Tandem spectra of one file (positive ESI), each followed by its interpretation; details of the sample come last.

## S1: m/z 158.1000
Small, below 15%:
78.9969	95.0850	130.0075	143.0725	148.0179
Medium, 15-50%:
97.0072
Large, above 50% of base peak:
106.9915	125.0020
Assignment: No confident match or formula. Eluted at 3.0 min.

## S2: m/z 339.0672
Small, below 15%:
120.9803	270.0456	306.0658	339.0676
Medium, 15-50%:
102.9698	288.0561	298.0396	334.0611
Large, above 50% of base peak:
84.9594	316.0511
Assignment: No annotation. Eluted at 8.4 min.

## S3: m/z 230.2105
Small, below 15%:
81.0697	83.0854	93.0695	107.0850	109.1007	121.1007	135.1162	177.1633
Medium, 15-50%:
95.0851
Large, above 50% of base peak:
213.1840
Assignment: Main product ions: 213.1840 C13H25O2+, 177.1633 C13H21+, 135.1162 C10H15+, 121.1007 C9H13+, 95.0851 C7H11+, 81.0697 C6H9+. C13H28NO2+; most likely C13H24O2 as [M+NH4]+. No structure assigned. Eluted at 9.5 min.
Candidates for C13H24O2 [M+NH4]+, with the chance of each: 11-methyldodecane-2,10-dione, CC(=O)CCCCCCCC(=O)C(C)C (0.08); tridecane-2,12-dione, CC(=O)CCCCCCCCCC(C)=O (0.05); not listed (0.87)

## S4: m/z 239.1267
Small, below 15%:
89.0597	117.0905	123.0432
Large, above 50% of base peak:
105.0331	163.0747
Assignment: Fragments: 163.0747 C10H11O2+, 105.0331 C7H5O+. C13H19O4+; most likely C13H18O4 as [M+H]+. No structure assigned. Likely class: Benzene and substituted derivatives. Eluted at 7.5 min.

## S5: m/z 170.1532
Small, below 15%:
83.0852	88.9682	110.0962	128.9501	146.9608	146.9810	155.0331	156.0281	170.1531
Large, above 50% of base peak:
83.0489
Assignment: Ion formula C10H20NO+; adduct and structure open. May be an in-source fragment. Eluted at 2.9 min.

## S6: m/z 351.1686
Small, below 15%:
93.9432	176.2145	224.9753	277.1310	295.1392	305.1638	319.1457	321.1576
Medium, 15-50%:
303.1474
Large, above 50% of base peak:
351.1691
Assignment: Fragments: 321.1576 C20H21N2O2+, 303.1474 C20H19N2O+. Ion formula C21H23N2O3+; adduct and structure open. Eluted at 6.9 min.

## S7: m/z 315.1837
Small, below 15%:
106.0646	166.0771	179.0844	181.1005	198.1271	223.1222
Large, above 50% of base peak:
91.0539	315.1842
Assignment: Fragment formulas: 198.1271 C14H16N+, 181.1005 C14H13+, 106.0646 C7H8N+, 91.0539 C7H7+. Ion formula C22H23N2+; adduct and structure open. Likely class: Benzene and substituted derivatives. Eluted at 8.0 min.

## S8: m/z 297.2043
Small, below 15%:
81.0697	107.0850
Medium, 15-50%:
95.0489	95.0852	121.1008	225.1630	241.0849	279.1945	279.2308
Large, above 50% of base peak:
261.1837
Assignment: Peaks explained: 279.1945 C17H27O3+, 261.1837 C17H25O2+, 225.1630 C17H21+, 121.1008 C9H13+, 95.0852 C7H11+, 95.0489 C6H7O+. Ion formula C17H29O4+; adduct and structure open. Eluted at 9.8 min.

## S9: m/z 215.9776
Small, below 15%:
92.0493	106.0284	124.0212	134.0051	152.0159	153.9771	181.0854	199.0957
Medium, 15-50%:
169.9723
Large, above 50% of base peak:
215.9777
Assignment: The precursor loses O2S (sulfur dioxide) to 152.0159. C7H5NO3S2, seen as [M+H]+. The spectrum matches 2-Benzothiazolesulfonic acid, O=S(=O)(O)c1nc2ccccc2s1 (MSI level 2). (Organoheterocyclic compounds / Benzothiazoles). Eluted at 3.5 min.

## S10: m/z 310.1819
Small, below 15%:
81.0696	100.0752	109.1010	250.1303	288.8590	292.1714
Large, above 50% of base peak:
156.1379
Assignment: Fragment formulas: 292.1714 C17H26NOS+, 156.1379 C9H18NO+, 100.0752 C5H10NO+. C17H28NO2S+; most likely C17H27NO2S as [M+H]+. No structure assigned. Eluted at 10.4 min.

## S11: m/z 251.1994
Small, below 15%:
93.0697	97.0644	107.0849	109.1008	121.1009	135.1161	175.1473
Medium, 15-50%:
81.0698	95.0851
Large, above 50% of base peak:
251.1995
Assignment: Peaks explained: 135.1161 C10H15+, 109.1008 C8H13+, 97.0644 C6H9O+, 95.0851 C7H11+, 93.0697 C7H9+, 81.0698 C6H9+. Ion formula C16H27O2+; adduct and structure open. Likely class: Naphthofurans. Eluted at 9.5 min.
Candidates for C16H26O2 [M+H]+, with the chance of each: Sclareolide, CC1(C)CCCC2(C)C1CCC1(C)OC(=O)CC12 (0.48); hexadeca-3,5-diene-2,15-dione, CC(=O)C=CC=CCCCCCCCCC(C)=O (0.08); not listed (0.44)

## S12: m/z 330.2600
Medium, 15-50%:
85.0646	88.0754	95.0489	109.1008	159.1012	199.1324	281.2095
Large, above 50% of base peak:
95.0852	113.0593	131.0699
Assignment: Ion formula C16H37NNaO4+; adduct and structure open. Another ion of the same compound would help confirm this. Eluted at 10.4 min.

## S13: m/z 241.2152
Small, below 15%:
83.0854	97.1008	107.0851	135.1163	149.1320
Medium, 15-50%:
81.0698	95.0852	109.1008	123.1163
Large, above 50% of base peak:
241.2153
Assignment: Main product ions: 109.1008 C8H13+, 81.0698 C6H9+. C15H29O2+; most likely C15H28O2 as [M+H]+. No structure assigned. Eluted at 10.3 min.

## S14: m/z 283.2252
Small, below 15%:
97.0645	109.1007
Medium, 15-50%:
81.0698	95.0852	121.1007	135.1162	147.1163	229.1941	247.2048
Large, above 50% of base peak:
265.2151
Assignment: Fragment formulas: 265.2151 C17H29O2+, 121.1007 C9H13+, 95.0852 C7H11+, 81.0698 C6H9+. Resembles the [M+H]+ spectrum of FA 18:2;O (m/z 297.2424); the precursor differs by -CH2. Ion C17H31O3+, neutral C17H30O3. Suggests one CH2 fewer (demethylated form or lower homolog). The link is tentative. Eluted at 10.3 min.

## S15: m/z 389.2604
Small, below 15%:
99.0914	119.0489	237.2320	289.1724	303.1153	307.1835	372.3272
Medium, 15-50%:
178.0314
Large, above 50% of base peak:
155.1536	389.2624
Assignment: Assigned ions: 307.1835 C17H27N2OS+, 237.2320 C15H29N2+, 178.0314 C9H8NOS+, 155.1536 C9H19N2+, 119.0489 C8H7O+, 99.0914 C5H11N2+. Best formula C23H36N2OS as [M+H]+; not identified further. Eluted at 9.8 min.

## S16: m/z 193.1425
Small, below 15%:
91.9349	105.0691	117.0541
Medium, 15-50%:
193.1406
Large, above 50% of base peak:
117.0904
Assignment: Fragment formulas: 117.0904 C6H13O2+, 105.0691 C8H9+. C9H21O4+; most likely C9H20O4 as [M+H]+. No structure assigned. Eluted at 3.3 min.
Candidates for C9H20O4 [M+H]+, with the chance of each: 2,2-bis(2-methoxyethoxy)propane, COCCOC(C)(C)OCCOC (0.06); CC(CO)OCCCOCCCO (in silico) (0.05); 3-[3-(3-hydroxypropoxy)propoxy]propan-1-ol, OCCCOCCCOCCCO (0.04); not listed (0.85)

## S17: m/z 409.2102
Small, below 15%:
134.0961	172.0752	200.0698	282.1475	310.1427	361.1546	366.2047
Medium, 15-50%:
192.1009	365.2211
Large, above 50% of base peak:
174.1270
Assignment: Main product ions: 365.2211 C23H29N2O2+, 174.1270 C12H16N+. C24H29N2O4+; most likely C24H28N2O4 as [M+H]+. No structure assigned. Eluted at 8.7 min.

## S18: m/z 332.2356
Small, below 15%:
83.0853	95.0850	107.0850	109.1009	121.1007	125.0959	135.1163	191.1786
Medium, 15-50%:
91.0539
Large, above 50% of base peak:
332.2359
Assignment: Ion formula C24H30N+; adduct and structure open. Eluted at 9.7 min.

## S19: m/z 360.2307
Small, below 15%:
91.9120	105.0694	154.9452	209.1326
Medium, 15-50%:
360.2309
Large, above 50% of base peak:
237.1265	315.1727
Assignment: Main product ions: 315.1727 C23H23O+, 237.1265 C17H17O+. Ion formula C25H30NO+; adduct and structure open. Eluted at 9.0 min.

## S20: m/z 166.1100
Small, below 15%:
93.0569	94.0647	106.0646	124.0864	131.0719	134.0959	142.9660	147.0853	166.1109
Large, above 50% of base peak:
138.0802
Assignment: Unknown. Eluted at 6.9 min.

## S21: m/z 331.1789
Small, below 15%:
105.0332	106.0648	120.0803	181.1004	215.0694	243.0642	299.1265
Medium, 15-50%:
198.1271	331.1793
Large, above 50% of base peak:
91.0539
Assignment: Assigned ions: 198.1271 C14H16N+, 181.1004 C14H13+, 106.0648 C7H8N+, 91.0539 C7H7+. Ion formula C22H23N2O+; adduct and structure open. Eluted at 10.0 min.

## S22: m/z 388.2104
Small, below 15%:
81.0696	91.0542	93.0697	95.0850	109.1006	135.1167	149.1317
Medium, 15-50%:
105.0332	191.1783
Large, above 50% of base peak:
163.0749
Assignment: Fragment formulas: 191.1783 C14H23+, 163.0749 C10H11O2+, 105.0332 C7H5O+. Ion formula C22H30NO5+; adduct and structure open. Eluted at 10.4 min.

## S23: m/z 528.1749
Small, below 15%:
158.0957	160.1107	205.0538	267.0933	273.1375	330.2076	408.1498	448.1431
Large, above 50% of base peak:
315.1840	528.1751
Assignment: No confident match or formula. Eluted at 9.6 min.

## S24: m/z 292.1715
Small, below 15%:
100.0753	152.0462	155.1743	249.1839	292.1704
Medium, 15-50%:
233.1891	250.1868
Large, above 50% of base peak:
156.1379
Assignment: Ion formula C17H26NOS+; adduct and structure open. Another ion of the same compound would help confirm this. Eluted at 10.4 min.

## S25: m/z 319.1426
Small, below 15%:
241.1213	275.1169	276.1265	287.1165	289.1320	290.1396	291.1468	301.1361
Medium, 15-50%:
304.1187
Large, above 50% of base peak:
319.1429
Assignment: Peaks explained: 287.1165 C19H15N2O+, 275.1169 C18H15N2O+. Ion formula C20H19N2O2+; adduct and structure open. Eluted at 6.9 min.

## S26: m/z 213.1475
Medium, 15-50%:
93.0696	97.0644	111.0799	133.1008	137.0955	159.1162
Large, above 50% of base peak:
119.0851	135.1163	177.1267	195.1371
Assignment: Fragments: 195.1371 C12H19O2+, 177.1267 C12H17O+, 135.1163 C10H15+, 119.0851 C9H11+. C12H21O3+; most likely C12H20O3 as [M+H]+. No structure assigned. Eluted at 7.1 min.

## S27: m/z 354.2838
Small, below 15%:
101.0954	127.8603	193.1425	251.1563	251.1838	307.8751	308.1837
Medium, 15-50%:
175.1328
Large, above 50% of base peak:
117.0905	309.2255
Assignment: C17H40NO6+; most likely C17H36O6 as [M+NH4]+. No structure assigned. Likely class: Organooxygen compounds. Eluted at 5.4 min.
Candidates for C17H36O6 [M+NH4]+, with the chance of each: CCOCC(C)OCC(C)OCC(C)OCC(C)OCC(C)O (0.43); CCOC(C)COC(C)COC(C)COC(C)COC(C)CO (0.11); CCOCCCOCCCOCCCOCCCOCCCO (in silico) (0.03); not listed (0.43)

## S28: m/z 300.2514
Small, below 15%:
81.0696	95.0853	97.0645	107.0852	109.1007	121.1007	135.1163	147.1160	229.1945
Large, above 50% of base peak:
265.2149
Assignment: Assigned ions: 265.2149 C17H29O2+, 147.1160 C11H15+, 135.1163 C10H15+, 107.0852 C8H11+, 95.0853 C7H11+, 81.0696 C6H9+. Ion formula C17H34NO3+; adduct and structure open. Eluted at 9.7 min.

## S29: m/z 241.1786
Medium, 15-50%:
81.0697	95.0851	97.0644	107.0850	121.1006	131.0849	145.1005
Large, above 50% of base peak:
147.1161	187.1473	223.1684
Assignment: Fragments: 223.1684 C14H23O2+, 187.1473 C14H19+. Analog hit: FA 18:2;O | [M+H]+ | delta -56.0626 | -C4H8. Ion C14H25O3+, neutral C14H24O3. Most simply C4H8 fewer (shorter chain), position undetermined. The link is tentative. Eluted at 9.1 min.

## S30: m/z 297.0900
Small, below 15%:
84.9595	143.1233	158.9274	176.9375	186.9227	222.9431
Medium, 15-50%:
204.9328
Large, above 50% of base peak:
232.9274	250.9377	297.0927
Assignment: No confident match or formula. Eluted at 8.5 min.

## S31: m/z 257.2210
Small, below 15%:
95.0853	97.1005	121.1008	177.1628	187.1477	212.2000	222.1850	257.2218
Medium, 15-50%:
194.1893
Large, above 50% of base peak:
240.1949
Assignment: Fragments: 240.1949 C14H26NO2+, 212.2000 C13H26NO+, 194.1893 C13H24N+, 177.1628 C13H21+, 121.1008 C9H13+, 95.0853 C7H11+. C14H29N2O2+; most likely C14H28N2O2 as [M+H]+. No structure assigned. Likely class: Fatty Acyls. Eluted at 6.9 min.
Candidates, with the chance of each: tetradecanediamide, NC(=O)CCCCCCCCCCCCC(N)=O as [M+H]+ (0.44); 13-cyanotridecanoic acid, N#CCCCCCCCCCCCCC(=O)O as [M+NH4]+ (0.07); not listed (0.49)

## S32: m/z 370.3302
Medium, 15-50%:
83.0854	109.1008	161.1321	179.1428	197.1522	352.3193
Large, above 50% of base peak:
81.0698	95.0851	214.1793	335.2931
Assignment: Main product ions: 335.2931 C22H39O2+, 214.1793 C12H24NO2+, 161.1321 C12H17+, 109.1008 C8H13+, 95.0851 C7H11+, 81.0698 C6H9+. Ion formula C22H44NO3+; adduct and structure open. Eluted at 10.5 min.

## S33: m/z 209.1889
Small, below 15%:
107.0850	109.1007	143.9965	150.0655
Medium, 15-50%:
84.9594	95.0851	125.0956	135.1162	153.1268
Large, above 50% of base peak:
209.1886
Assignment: Assigned ions: 153.1268 C10H17O+, 95.0851 C7H11+. Ion formula C14H25O+; adduct and structure open. Eluted at 9.6 min.

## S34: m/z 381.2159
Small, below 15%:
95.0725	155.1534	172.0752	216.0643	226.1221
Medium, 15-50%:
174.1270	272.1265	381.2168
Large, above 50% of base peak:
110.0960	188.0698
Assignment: Assigned ions: 188.0698 C11H10NO2+, 110.0960 C7H12N+. Ion formula probably C23H29N2O3+. Eluted at 7.8 min.

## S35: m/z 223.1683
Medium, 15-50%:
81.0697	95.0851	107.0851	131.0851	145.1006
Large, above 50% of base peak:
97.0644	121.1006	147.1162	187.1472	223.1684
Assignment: Fragments: 187.1472 C14H19+, 147.1162 C11H15+, 97.0644 C6H9O+. Ion formula C14H23O2+; adduct and structure open. Eluted at 9.1 min.

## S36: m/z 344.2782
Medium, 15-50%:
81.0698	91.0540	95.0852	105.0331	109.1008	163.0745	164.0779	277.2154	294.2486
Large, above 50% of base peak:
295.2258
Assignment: Fragment formulas: 295.2258 C18H31O3+, 277.2154 C18H29O2+, 105.0331 C7H5O+, 91.0540 C7H7+. C19H38NO4+; most likely C19H34O4 as [M+NH4]+. No structure assigned. Eluted at 10.5 min.

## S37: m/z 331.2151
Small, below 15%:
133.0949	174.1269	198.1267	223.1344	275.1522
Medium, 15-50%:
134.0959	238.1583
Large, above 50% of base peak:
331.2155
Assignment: Main product ions: 275.1522 C19H19N2+, 238.1583 C17H20N+, 198.1267 C14H16N+, 174.1269 C12H16N+, 134.0959 C9H12N+. C23H27N2+; most likely C23H26N2 as [M+H]+. No structure assigned. Eluted at 7.9 min.

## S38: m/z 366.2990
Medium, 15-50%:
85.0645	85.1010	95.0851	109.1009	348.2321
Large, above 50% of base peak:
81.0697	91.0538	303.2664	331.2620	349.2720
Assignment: Fragment formulas: 349.2720 C22H37O3+, 331.2620 C22H35O2+, 303.2664 C21H35O+, 109.1009 C8H13+, 91.0538 C7H7+, 81.0697 C6H9+. Ion formula C22H40NO3+; adduct and structure open. Eluted at 10.5 min.

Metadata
Source given for the study: environmental samples
Instrument: Q Exactive
Preparation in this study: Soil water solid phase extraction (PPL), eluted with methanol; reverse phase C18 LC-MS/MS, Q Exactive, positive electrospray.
Material: soil dissolved organic matter
Extract: solid phase extraction (PPL), methanol
Method: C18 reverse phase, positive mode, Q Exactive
Setting: Amazon rain-forest soil
Study: Soil DOM
Keywords: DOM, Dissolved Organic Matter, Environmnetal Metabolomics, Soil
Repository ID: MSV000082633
